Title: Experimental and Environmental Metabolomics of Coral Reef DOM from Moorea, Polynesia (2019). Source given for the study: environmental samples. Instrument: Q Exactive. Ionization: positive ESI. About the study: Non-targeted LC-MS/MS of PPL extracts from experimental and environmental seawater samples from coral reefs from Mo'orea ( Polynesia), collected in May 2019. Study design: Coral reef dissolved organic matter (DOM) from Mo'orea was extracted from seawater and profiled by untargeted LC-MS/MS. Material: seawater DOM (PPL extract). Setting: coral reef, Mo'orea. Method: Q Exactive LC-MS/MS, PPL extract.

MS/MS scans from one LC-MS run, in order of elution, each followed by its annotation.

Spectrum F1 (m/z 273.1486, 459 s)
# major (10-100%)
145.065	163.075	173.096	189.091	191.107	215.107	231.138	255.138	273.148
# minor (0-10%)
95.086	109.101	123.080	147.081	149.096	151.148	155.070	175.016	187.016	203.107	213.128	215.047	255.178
The ion is C17H21O3+.
Fragment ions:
m/z 95.086 C7H11+ (loss of C10H10O3)
m/z 123.080 C8H11O+ (loss of C9H10O2)
m/z 145.065 C10H9O+ (loss of C7H12O2)
m/z 147.081 C10H11O+ (loss of C7H10O2)
m/z 149.096 C10H13O+ (loss of C7H8O2)
m/z 163.075 C10H11O2+ (loss of C7H10O)
m/z 173.096 C12H13O+ (loss of C5H8O2)
m/z 189.091 C12H13O2+ (loss of C5H8O)
m/z 191.107 C12H15O2+ (loss of C5H6O)
m/z 203.107 C13H15O2+ (loss of C4H6O)
m/z 213.128 C15H17O+ (loss of C2H4O2)
m/z 215.107 C14H15O2+ (loss of C3H6O)
m/z 231.138 C15H19O2+ (loss of C2H2O)
m/z 255.138 C17H19O2+ (loss of H2O)
m/z 273.148 C17H21O3+ (precursor)

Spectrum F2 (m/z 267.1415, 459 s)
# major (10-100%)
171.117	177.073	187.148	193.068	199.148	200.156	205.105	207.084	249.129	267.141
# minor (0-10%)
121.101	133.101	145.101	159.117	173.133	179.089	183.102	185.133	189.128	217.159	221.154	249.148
The ion is C15H23O2S+.
Fragment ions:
m/z 121.101 C9H13+ (loss of C6H10O2S)
m/z 133.101 C10H13+ (loss of C5H10O2S)
m/z 145.101 C11H13+ (loss of C4H10O2S)
m/z 159.117 C12H15+ (loss of C3H8O2S)
m/z 171.117 C13H15+ (loss of C2H8O2S)
m/z 173.133 C13H17+ (loss of C2H6O2S)
m/z 177.073 C11H13S+ (loss of C4H10O2)
m/z 179.089 C11H15S+ (loss of C4H8O2)
m/z 185.133 C14H17+ (loss of CH6O2S)
m/z 187.148 C14H19+ (loss of CH4O2S)
m/z 189.128 C13H17O+ (loss of C2H6OS)
m/z 193.068 C11H13OS+ (loss of C4H10O)
m/z 199.148 C15H19+ (loss of H4O2S)
m/z 200.156 C15H20+•
m/z 205.105 C13H17S+ (loss of C2H6O2)
m/z 207.084 C12H15OS+ (loss of C3H8O)
m/z 217.159 C15H21O+ (loss of H2OS)
m/z 221.154 C14H21O2+ (loss of CH2S)
m/z 267.141 C15H23O2S+ (precursor)

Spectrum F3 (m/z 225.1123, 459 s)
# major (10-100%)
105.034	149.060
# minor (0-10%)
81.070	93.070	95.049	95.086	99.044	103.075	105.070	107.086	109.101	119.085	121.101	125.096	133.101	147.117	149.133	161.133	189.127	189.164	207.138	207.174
C12H17O4+; most likely C12H16O4 as [M+H]+. No structure assigned.
Fragment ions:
m/z 105.034 C7H5O+ (loss of C5H12O3)
m/z 107.086 C8H11+ (loss of C4H6O4)
m/z 149.060 C9H9O2+ (loss of C3H8O2)
Possible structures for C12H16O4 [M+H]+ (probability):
2-(2-methoxyethoxy)ethyl benzoate, COCCOCCOC(=O)c1ccccc1 (0.48)
none of these (0.52)

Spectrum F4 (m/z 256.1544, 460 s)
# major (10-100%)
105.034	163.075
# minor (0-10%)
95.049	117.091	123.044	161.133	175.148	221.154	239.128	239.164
The ion is C13H22NO4+.
Fragment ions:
m/z 105.034 C7H5O+ (loss of C6H17NO3)
m/z 117.091 C6H13O2+ (loss of C7H9NO2)
m/z 163.075 C10H11O2+ (loss of C3H11NO2)

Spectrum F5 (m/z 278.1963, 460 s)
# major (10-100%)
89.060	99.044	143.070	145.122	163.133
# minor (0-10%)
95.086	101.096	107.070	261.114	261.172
No confident match or formula.

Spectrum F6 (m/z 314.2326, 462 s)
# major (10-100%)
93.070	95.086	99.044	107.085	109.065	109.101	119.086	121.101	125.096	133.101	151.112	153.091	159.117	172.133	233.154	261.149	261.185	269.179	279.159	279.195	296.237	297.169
The ion is C17H32NO4+.
Fragment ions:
m/z 93.070 C7H9+
m/z 95.086 C7H11+
m/z 99.044 C5H7O2+
m/z 107.085 C8H11+
m/z 109.065 C7H9O+
m/z 109.101 C8H13+
m/z 119.086 C9H11+ (loss of C8H21NO4)
m/z 121.101 C9H13+ (loss of C8H19NO4)
m/z 125.096 C8H13O+ (loss of C9H19NO3)
m/z 133.101 C10H13+ (loss of C7H19NO4)
m/z 151.112 C10H15O+ (loss of C7H17NO3)
m/z 153.091 C9H13O2+ (loss of C8H19NO2)
m/z 159.117 C12H15+ (loss of C5H17NO4)
m/z 172.133 C9H18NO2+ (loss of C8H14O2)
m/z 233.154 C15H21O2+ (loss of C2H11NO2)
m/z 261.185 C17H25O2+ (loss of 2 H2O + NH3)
m/z 279.195 C17H27O3+ (loss of H2O + NH3)

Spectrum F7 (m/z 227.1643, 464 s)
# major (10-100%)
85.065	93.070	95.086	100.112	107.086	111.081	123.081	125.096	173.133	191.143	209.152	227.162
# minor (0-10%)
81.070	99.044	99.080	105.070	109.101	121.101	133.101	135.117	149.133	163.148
The ion is C13H23O3+.
Fragment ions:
m/z 81.070 C6H9+ (loss of C7H14O3)
m/z 85.065 C5H9O+ (loss of C8H14O2)
m/z 93.070 C7H9+ (loss of C6H14O3)
m/z 95.086 C7H11+ (loss of C6H12O3)
m/z 99.044 C5H7O2+ (loss of C8H16O)
m/z 99.080 C6H11O+ (loss of C7H12O2)
m/z 105.070 C8H9+ (loss of C5H14O3)
m/z 107.086 C8H11+ (loss of C5H12O3)
m/z 109.101 C8H13+ (loss of C5H10O3)
m/z 111.081 C7H11O+ (loss of C6H12O2)
m/z 121.101 C9H13+ (loss of C4H10O3)
m/z 123.081 C8H11O+ (loss of C5H12O2)
m/z 125.096 C8H13O+ (loss of C5H10O2)
m/z 133.101 C10H13+ (loss of C3H10O3)
m/z 135.117 C10H15+ (loss of C3H8O3)
m/z 149.133 C11H17+ (loss of C2H6O3)
m/z 163.148 C12H19+ (loss of CH2O2 + H2O)
m/z 173.133 C13H17+ (loss of 3 H2O)
m/z 191.143 C13H19O+ (loss of 2 H2O)
m/z 227.162 C13H23O3+ (precursor)

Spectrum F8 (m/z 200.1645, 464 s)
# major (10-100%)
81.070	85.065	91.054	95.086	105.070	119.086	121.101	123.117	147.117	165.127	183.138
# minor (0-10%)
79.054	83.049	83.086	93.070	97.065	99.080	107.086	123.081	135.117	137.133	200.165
The ion is C11H22NO2+.
Fragment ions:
m/z 79.054 C6H7+ (loss of C5H15NO2)
m/z 81.070 C6H9+ (loss of C5H13NO2)
m/z 83.086 C6H11+ (loss of C5H11NO2)
m/z 85.065 C5H9O+ (loss of C6H13NO)
m/z 91.054 C7H7+ (loss of C4H15NO2)
m/z 93.070 C7H9+ (loss of C4H13NO2)
m/z 95.086 C7H11+ (loss of C4H11NO2)
m/z 97.065 C6H9O+ (loss of C5H13NO)
m/z 99.080 C6H11O+ (loss of C5H11NO)
m/z 105.070 C8H9+ (loss of C3H13NO2)
m/z 107.086 C8H11+ (loss of C3H11NO2)
m/z 119.086 C9H11+ (loss of C2H11NO2)
m/z 121.101 C9H13+ (loss of C2H9NO2)
m/z 123.117 C9H15+ (loss of C2H7NO2)
m/z 137.133 C10H17+ (loss of CH5NO2)
m/z 147.117 C11H15+ (loss of 2 H2O + NH3)
m/z 165.127 C11H17O+ (loss of H2O + NH3)
m/z 183.138 C11H19O2+ (loss of NH3)
m/z 200.165 C11H22NO2+ (precursor)

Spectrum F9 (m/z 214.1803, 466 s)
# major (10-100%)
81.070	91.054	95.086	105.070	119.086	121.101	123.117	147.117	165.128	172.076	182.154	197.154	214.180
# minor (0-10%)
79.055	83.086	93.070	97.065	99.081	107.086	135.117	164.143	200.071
C12H24NO2+; most likely C12H23NO2 as [M+H]+. No structure assigned.
Fragment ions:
m/z 79.055 C6H7+ (loss of C6H17NO2)
m/z 81.070 C6H9+ (loss of C6H15NO2)
m/z 83.086 C6H11+ (loss of C6H13NO2)
m/z 91.054 C7H7+ (loss of C5H17NO2)
m/z 93.070 C7H9+ (loss of C5H15NO2)
m/z 95.086 C7H11+ (loss of C5H13NO2)
m/z 97.065 C6H9O+ (loss of C6H15NO)
m/z 99.081 C6H11O+ (loss of C6H13NO)
m/z 105.070 C8H9+ (loss of C4H15NO2)
m/z 107.086 C8H11+ (loss of C4H13NO2)
m/z 119.086 C9H11+ (loss of C3H13NO2)
m/z 121.101 C9H13+ (loss of C3H11NO2)
m/z 123.117 C9H15+ (loss of C3H9NO2)
m/z 135.117 C10H15+ (loss of C2H9NO2)
m/z 147.117 C11H15+ (loss of CH9NO2)
m/z 164.143 C11H18N+ (loss of CH6O2)
m/z 165.128 C11H17O+ (loss of CH7NO)
m/z 182.154 C11H20NO+ (loss of CH4O)
m/z 197.154 C12H21O2+ (loss of NH3)
m/z 214.180 C12H24NO2+ (precursor)

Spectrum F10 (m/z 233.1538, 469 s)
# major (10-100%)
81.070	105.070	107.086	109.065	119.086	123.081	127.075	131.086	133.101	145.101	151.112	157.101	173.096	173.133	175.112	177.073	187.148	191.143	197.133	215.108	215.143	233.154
The ion is C15H21O2+.
Fragment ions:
m/z 81.070 C6H9+ (loss of C9H12O2)
m/z 105.070 C8H9+ (loss of C7H12O2)
m/z 107.086 C8H11+ (loss of C7H10O2)
m/z 109.065 C7H9O+ (loss of C8H12O)
m/z 119.086 C9H11+ (loss of C6H10O2)
m/z 123.081 C8H11O+ (loss of C7H10O)
m/z 127.075 C7H11O2+ (loss of C8H10)
m/z 131.086 C10H11+ (loss of C5H10O2)
m/z 133.101 C10H13+ (loss of C5H8O2)
m/z 145.101 C11H13+ (loss of C4H8O2)
m/z 151.112 C10H15O+ (loss of C5H6O)
m/z 157.101 C12H13+ (loss of C3H8O2)
m/z 173.096 C12H13O+ (loss of C3H8O)
m/z 173.133 C13H17+ (loss of C2H4O2)
m/z 175.112 C12H15O+ (loss of C3H6O)
m/z 187.148 C14H19+ (loss of CH2O2)
m/z 191.143 C13H19O+ (loss of C2H2O)
m/z 197.133 C15H17+ (loss of 2 H2O)
m/z 215.143 C15H19O+ (loss of H2O)
m/z 233.154 C15H21O2+ (precursor)

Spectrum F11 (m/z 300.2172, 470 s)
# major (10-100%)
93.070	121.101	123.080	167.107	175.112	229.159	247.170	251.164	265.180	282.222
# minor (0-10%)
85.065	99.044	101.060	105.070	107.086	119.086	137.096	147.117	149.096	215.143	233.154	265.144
C16H30NO4+; most likely C16H26O4 as [M+NH4]+. No structure assigned.
Fragment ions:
m/z 85.065 C5H9O+
m/z 93.070 C7H9+
m/z 99.044 C5H7O2+
m/z 101.060 C5H9O2+ (loss of C11H21NO2)
m/z 105.070 C8H9+ (loss of C8H21NO4)
m/z 107.086 C8H11+ (loss of C8H19NO4)
m/z 119.086 C9H11+ (loss of C7H19NO4)
m/z 121.101 C9H13+ (loss of C7H17NO4)
m/z 123.080 C8H11O+ (loss of C8H19NO3)
m/z 137.096 C9H13O+ (loss of C7H17NO3)
m/z 147.117 C11H15+ (loss of C5H15NO4)
m/z 149.096 C10H13O+ (loss of C6H17NO3)
m/z 167.107 C10H15O2+ (loss of C6H15NO2)
m/z 215.143 C15H19O+ (loss of CH11NO3)
m/z 229.159 C16H21O+ (loss of H9NO3)
m/z 233.154 C15H21O2+ (loss of CH9NO2)
m/z 247.170 C16H23O2+ (loss of 2 H2O + NH3)
m/z 251.164 C15H23O3+ (loss of CH7NO)
m/z 265.180 C16H25O3+ (loss of H2O + NH3)

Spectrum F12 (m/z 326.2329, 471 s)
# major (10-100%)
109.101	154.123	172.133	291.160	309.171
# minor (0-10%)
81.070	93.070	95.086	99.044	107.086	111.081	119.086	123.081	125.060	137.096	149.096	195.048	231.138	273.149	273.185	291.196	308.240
The ion is C18H32NO4+.
Fragment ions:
m/z 95.086 C7H11+
m/z 107.086 C8H11+
m/z 109.101 C8H13+
m/z 119.086 C9H11+
m/z 125.060 C7H9O2+
m/z 137.096 C9H13O+ (loss of C9H19NO3)
m/z 149.096 C10H13O+ (loss of C8H19NO3)
m/z 154.123 C9H16NO+ (loss of C9H16O3)
m/z 172.133 C9H18NO2+ (loss of C9H14O2)
m/z 231.138 C15H19O2+ (loss of C3H13NO2)
m/z 273.185 C18H25O2+ (loss of 2 H2O + NH3)
m/z 291.196 C18H27O3+ (loss of H2O + NH3)

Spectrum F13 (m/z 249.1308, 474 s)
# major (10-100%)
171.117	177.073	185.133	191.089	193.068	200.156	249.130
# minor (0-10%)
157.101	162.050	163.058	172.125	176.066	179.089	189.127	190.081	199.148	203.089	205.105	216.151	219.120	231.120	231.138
Ion formula probably C15H21OS+.
Fragment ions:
m/z 163.058 C10H11S+ (loss of C5H10O)
m/z 171.117 C13H15+ (loss of C2H6OS)
m/z 177.073 C11H13S+ (loss of C4H8O)
m/z 185.133 C14H17+ (loss of CH4OS)
m/z 191.089 C12H15S+ (loss of C3H6O)
m/z 193.068 C11H13OS+ (loss of C4H8)
m/z 200.156 C15H20+•
m/z 205.105 C13H17S+ (loss of C2H4O)
m/z 219.120 C14H19S+ (loss of CH2O)
m/z 231.120 C15H19S+ (loss of H2O)
m/z 249.130 C15H21OS+ (precursor)

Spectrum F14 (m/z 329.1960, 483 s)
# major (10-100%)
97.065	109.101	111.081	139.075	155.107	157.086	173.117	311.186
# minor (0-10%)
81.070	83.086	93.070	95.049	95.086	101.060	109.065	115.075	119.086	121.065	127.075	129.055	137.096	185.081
The ion is C17H29O6+.
Fragment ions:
m/z 83.086 C6H11+
m/z 93.070 C7H9+
m/z 97.065 C6H9O+
m/z 101.060 C5H9O2+
m/z 109.101 C8H13+
m/z 111.081 C7H11O+
m/z 115.075 C6H11O2+
m/z 121.065 C8H9O+
m/z 129.055 C6H9O3+
m/z 139.075 C8H11O2+ (loss of C9H18O4)
m/z 155.107 C9H15O2+ (loss of C8H14O4)
m/z 157.086 C8H13O3+ (loss of C9H16O3)
m/z 173.117 C9H17O3+ (loss of C8H12O3)
m/z 311.186 C17H27O5+ (loss of H2O)

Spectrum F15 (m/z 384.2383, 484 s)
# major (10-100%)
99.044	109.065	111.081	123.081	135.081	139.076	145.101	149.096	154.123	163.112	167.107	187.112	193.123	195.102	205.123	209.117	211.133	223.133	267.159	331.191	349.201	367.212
The ion is C20H34NO6+.
Fragment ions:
m/z 99.044 C5H7O2+
m/z 109.065 C7H9O+
m/z 111.081 C7H11O+
m/z 123.081 C8H11O+
m/z 135.081 C9H11O+
m/z 139.076 C8H11O2+
m/z 145.101 C11H13+
m/z 149.096 C10H13O+
m/z 154.123 C9H16NO+
m/z 163.112 C11H15O+
m/z 167.107 C10H15O2+
m/z 187.112 C13H15O+ (loss of C7H19NO5)
m/z 193.123 C12H17O2+ (loss of C8H17NO4)
m/z 195.102 C11H15O3+ (loss of C9H19NO3)
m/z 205.123 C13H17O2+ (loss of C7H17NO4)
m/z 209.117 C12H17O3+ (loss of C8H17NO3)
m/z 211.133 C12H19O3+ (loss of C8H15NO3)
m/z 223.133 C13H19O3+ (loss of C7H15NO3)
m/z 267.159 C15H23O4+ (loss of C5H11NO2)
m/z 331.191 C20H27O4+ (loss of 2 H2O + NH3)
m/z 349.201 C20H29O5+ (loss of H2O + NH3)
m/z 367.212 C20H31O6+ (loss of NH3)

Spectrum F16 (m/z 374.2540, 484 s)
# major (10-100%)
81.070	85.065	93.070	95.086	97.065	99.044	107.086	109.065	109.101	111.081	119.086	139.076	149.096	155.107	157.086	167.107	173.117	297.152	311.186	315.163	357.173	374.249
C19H36NO6+; most likely C19H32O6 as [M+NH4]+. No structure assigned.
Fragment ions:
m/z 81.070 C6H9+
m/z 85.065 C5H9O+
m/z 93.070 C7H9+
m/z 95.086 C7H11+
m/z 97.065 C6H9O+
m/z 99.044 C5H7O2+
m/z 107.086 C8H11+
m/z 109.065 C7H9O+
m/z 109.101 C8H13+
m/z 111.081 C7H11O+
m/z 119.086 C9H11+
m/z 139.076 C8H11O2+
m/z 149.096 C10H13O+
m/z 155.107 C9H15O2+
m/z 157.086 C8H13O3+
m/z 167.107 C10H15O2+
m/z 173.117 C9H17O3+
m/z 311.186 C17H27O5+ (loss of C2H9NO)

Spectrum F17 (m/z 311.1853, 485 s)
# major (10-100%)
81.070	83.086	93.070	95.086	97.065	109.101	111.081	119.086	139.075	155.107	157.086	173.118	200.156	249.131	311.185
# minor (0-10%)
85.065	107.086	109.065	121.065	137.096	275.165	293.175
The ion is C17H27O5+.
Fragment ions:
m/z 81.070 C6H9+
m/z 83.086 C6H11+
m/z 85.065 C5H9O+
m/z 93.070 C7H9+
m/z 95.086 C7H11+
m/z 97.065 C6H9O+
m/z 107.086 C8H11+
m/z 109.065 C7H9O+
m/z 109.101 C8H13+
m/z 111.081 C7H11O+
m/z 119.086 C9H11+ (loss of C8H16O5)
m/z 121.065 C8H9O+ (loss of C9H18O4)
m/z 137.096 C9H13O+ (loss of C8H14O4)
m/z 139.075 C8H11O2+ (loss of C9H16O3)
m/z 155.107 C9H15O2+ (loss of C8H12O3)
m/z 157.086 C8H13O3+ (loss of C9H14O2)
m/z 173.118 C9H17O3+ (loss of C8H10O2)
m/z 200.156 C15H20+•
m/z 275.165 C17H23O3+ (loss of 2 H2O)
m/z 293.175 C17H25O4+ (loss of H2O)
m/z 311.185 C17H27O5+ (precursor)

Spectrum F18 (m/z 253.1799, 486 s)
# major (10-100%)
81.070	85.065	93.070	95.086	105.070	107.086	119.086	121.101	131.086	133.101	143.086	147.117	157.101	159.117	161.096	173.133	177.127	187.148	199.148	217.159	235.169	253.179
The ion is C15H25O3+.
Fragment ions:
m/z 81.070 C6H9+ (loss of C9H16O3)
m/z 85.065 C5H9O+ (loss of C10H16O2)
m/z 93.070 C7H9+ (loss of C8H16O3)
m/z 95.086 C7H11+ (loss of C8H14O3)
m/z 105.070 C8H9+ (loss of C7H16O3)
m/z 107.086 C8H11+ (loss of C7H14O3)
m/z 119.086 C9H11+ (loss of C6H14O3)
m/z 121.101 C9H13+ (loss of C6H12O3)
m/z 131.086 C10H11+ (loss of C5H14O3)
m/z 133.101 C10H13+ (loss of C5H12O3)
m/z 147.117 C11H15+ (loss of C4H10O3)
m/z 157.101 C12H13+ (loss of C3H12O3)
m/z 159.117 C12H15+ (loss of C3H10O3)
m/z 173.133 C13H17+ (loss of C2H8O3)
m/z 177.127 C12H17O+ (loss of C3H8O2)
m/z 187.148 C14H19+ (loss of CH6O3)
m/z 199.148 C15H19+ (loss of 3 H2O)
m/z 217.159 C15H21O+ (loss of 2 H2O)
m/z 235.169 C15H23O2+ (loss of H2O)
m/z 253.179 C15H25O3+ (precursor)

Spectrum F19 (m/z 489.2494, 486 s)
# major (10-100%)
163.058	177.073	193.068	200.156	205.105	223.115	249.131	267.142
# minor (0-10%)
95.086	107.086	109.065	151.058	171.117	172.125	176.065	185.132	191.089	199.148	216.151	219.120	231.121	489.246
No confident match or formula.

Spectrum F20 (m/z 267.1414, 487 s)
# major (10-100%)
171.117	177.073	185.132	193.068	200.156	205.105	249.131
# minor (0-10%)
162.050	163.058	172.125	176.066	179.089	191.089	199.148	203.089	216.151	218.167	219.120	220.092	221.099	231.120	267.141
The ion is C15H23O2S+.
Fragment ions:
m/z 171.117 C13H15+ (loss of C2H8O2S)
m/z 177.073 C11H13S+ (loss of C4H10O2)
m/z 185.132 C14H17+ (loss of CH6O2S)
m/z 193.068 C11H13OS+ (loss of C4H10O)
m/z 200.156 C15H20+•
m/z 205.105 C13H17S+ (loss of C2H6O2)
m/z 249.131 C15H21OS+ (loss of H2O)
m/z 267.141 C15H23O2S+ (precursor)

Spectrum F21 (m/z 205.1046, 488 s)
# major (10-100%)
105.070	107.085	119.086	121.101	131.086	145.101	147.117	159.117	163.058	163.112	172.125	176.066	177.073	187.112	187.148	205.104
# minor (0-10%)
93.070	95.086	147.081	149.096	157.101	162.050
The ion is C13H17S+.
Fragment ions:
m/z 93.070 C7H9+ (loss of C6H8S)
m/z 95.086 C7H11+ (loss of C6H6S)
m/z 105.070 C8H9+ (loss of C5H8S)
m/z 107.085 C8H11+ (loss of C5H6S)
m/z 119.086 C9H11+ (loss of C4H6S)
m/z 121.101 C9H13+ (loss of C4H4S)
m/z 131.086 C10H11+ (loss of C3H6S)
m/z 145.101 C11H13+ (loss of C2H4S)
m/z 147.117 C11H15+ (loss of C2H2S)
m/z 157.101 C12H13+ (loss of CH4S)
m/z 159.117 C12H15+ (loss of CH2S)
m/z 163.058 C10H11S+ (loss of C3H6)
m/z 172.125 C13H16+•
m/z 176.066 C11H12S+•
m/z 177.073 C11H13S+ (loss of C2H4)
m/z 205.104 C13H17S+ (precursor)

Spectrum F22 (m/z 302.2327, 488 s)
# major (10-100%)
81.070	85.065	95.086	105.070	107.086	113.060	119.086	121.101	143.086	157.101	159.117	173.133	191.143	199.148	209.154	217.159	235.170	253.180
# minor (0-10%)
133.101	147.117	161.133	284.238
C16H32NO4+; most likely C16H28O4 as [M+NH4]+. No structure assigned.
Fragment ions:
m/z 81.070 C6H9+
m/z 85.065 C5H9O+
m/z 95.086 C7H11+
m/z 105.070 C8H9+ (loss of C8H23NO4)
m/z 107.086 C8H11+ (loss of C8H21NO4)
m/z 113.060 C6H9O2+ (loss of C10H23NO2)
m/z 119.086 C9H11+ (loss of C7H21NO4)
m/z 121.101 C9H13+ (loss of C7H19NO4)
m/z 133.101 C10H13+ (loss of C6H19NO4)
m/z 143.086 C11H11+ (loss of C5H21NO4)
m/z 147.117 C11H15+ (loss of C5H17NO4)
m/z 157.101 C12H13+ (loss of C4H19NO4)
m/z 159.117 C12H15+ (loss of C4H17NO4)
m/z 161.133 C12H17+ (loss of C4H15NO4)
m/z 173.133 C13H17+ (loss of C3H15NO4)
m/z 191.143 C13H19O+ (loss of C3H13NO3)
m/z 199.148 C15H19+ (loss of CH13NO4)
m/z 209.154 C13H21O2+ (loss of C3H11NO2)
m/z 217.159 C15H21O+ (loss of CH11NO3)
m/z 235.170 C15H23O2+ (loss of CH9NO2)
m/z 253.180 C15H25O3+ (loss of CH7NO)

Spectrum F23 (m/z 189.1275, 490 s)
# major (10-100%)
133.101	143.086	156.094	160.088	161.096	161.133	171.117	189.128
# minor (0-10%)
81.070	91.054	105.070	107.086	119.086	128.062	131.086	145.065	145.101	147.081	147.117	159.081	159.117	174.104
The ion is C13H17O+.
Fragment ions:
m/z 105.070 C8H9+ (loss of C5H8O)
m/z 119.086 C9H11+ (loss of C4H6O)
m/z 133.101 C10H13+ (loss of C3H4O)
m/z 143.086 C11H11+ (loss of C2H6O)
m/z 147.081 C10H11O+ (loss of C3H6)
m/z 147.117 C11H15+ (loss of C2H2O)
m/z 156.094 C12H12+•
m/z 160.088 C11H12O+•
m/z 161.096 C11H13O+ (loss of C2H4)
m/z 161.133 C12H17+ (loss of CO)
m/z 171.117 C13H15+ (loss of H2O)
m/z 189.128 C13H17O+ (precursor)

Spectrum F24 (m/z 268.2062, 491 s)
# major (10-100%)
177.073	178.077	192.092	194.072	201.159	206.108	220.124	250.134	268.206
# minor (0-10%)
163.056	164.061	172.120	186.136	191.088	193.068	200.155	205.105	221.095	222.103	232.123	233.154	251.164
No annotation.

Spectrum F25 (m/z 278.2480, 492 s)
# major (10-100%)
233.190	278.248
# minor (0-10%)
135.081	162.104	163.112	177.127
The ion is C18H32NO+. Class: Benzene and substituted derivatives.
Fragment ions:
m/z 163.112 C11H15O+ (loss of C7H17N)
m/z 233.190 C16H25O+ (loss of C2H7N)
m/z 278.248 C18H32NO+ (precursor)
